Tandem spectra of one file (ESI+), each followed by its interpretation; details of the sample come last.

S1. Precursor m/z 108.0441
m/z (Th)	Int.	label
108.0443	100.0	precursor
80.0496	67.0	C5H6N+ (loss of CO)
71.9295	3.3
72.9371	3.1
81.0533	3.0
81.0702	2.9
53.0390	2.1
89.9400	2.1
67.0544	2.0
59.0547	1.6
Identity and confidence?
The ion is C6H6NO+. Eluted at 2.5 min.

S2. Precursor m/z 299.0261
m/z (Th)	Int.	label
184.0061	100.0	C7H6NO3S+
299.0255	37.8	precursor
136.0392	33.8	C7H6NO2+
120.0443	28.1	C7H6NO+
116.0277	20.8	C3H6N3S+
148.0502	18.7	C7H6N3O+
93.0335	14.2	C6H5O+
65.0389	13.9	C5H5+
68.0498	4.3	C4H6N+
177.9743	3.9	C3H4N3O2S2+
185.0101	3.7
108.0439	3.7	C6H6NO+
155.1740	3.6
171.9865	3.4
230.2523	3.3
67.0383	2.9
Best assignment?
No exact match. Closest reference: sulfamethizole, Cc1nnc(NS(=O)(=O)c2ccc(N)cc2)s1 ([M+H]+ 271.0318), shifted by +27.9949 (+CO). 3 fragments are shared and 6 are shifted. That gives C10H10N4O3S2 ([M+H]+). The link is tentative. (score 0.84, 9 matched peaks). Eluted at 2.8 min.

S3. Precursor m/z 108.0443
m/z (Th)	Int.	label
108.0442	100.0	precursor
80.0496	71.1	C5H6N+ (loss of CO)
67.0545	3.2
53.0390	2.8
89.9397	2.2
85.0526	1.6
Identity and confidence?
C6H6NO+; most likely C6H5NO as [M+H]+. No structure assigned. Eluted at 2.8 min.
Possible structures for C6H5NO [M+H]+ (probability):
Pyridine-3-carbaldehyde, O=Cc1cccnc1 (0.11)
Pyridine-2-carbaldehyde, O=Cc1ccccn1 (0.06)
something else (0.83)

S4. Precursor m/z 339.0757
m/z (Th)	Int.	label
339.0748	100.0	precursor
156.0770	49.1	C6H10N3O2+
155.0685	30.4	C6H9N3O2+•
154.0614	16.5	C6H8N3O2+
148.0499	8.1	C7H6N3O+
184.0056	8.0	C7H6NO3S+
273.0986	7.1	C13H13N4O3+ (loss of H2O2S)
278.1404	4.9
257.2546	4.9
76.8816	4.5
72.9026	4.1
Identity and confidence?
C13H15N4O5S+; most likely C13H14N4O5S as [M+H]+. No structure assigned. Likely class: Benzene and substituted derivatives. Eluted at 3.6 min.
Possible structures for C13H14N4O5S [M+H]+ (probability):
COc1cc(NS(=O)(=O)c2ccc(NC=O)cc2)nc(OC)n1 (0.48)
COc1cc(OC)nc(NS(=O)(=O)c2ccc(NC=O)cc2)n1 (in silico) (0.07)
something else (0.45)

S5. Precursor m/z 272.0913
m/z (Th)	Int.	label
272.0923	100.0	precursor
200.1071	62.8	C13H14NO+ (loss of C2O3)
228.1030	42.7
244.0963	16.7	C14H14NO3+ (loss of CO)
188.1066	12.3	C12H14NO+ (loss of C3O3)
246.1817	10.4
172.1108	10.2
What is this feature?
The ion is C15H14NO4+. Eluted at 4.2 min.

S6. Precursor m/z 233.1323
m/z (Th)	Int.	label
233.1323	100.0	precursor
91.0542	56.1	C7H7+
105.0699	28.4	C8H9+
117.0698	22.9	C9H9+
218.1090	16.7	C17H14+•
191.0853	16.1	C15H11+ (loss of C3H6)
205.1011	13.1	C16H13+ (loss of C2H4)
155.0855	10.8	C12H11+ (loss of C6H6)
204.0930	5.9	C16H12+•
178.0776	4.2
192.0917	3.1
129.0700	2.9	C10H9+
203.0853	2.6	C16H11+ (loss of C2H6)
92.0575	2.4
179.0853	1.7
141.0697	1.4
118.0729	1.2
219.1120	1.2
What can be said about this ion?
The ion is C18H17+. Eluted at 4.4 min.

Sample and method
Organism: Rattus
Mass spectrometer: Q Exactive
Preparation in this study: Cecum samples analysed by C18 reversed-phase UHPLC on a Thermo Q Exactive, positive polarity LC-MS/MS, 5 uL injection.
This injection: method: C18 reversed-phase UHPLC, Q Exactive, positive mode; material: standard mix; run type: standard
Dataset: SEED - Rat Cecum
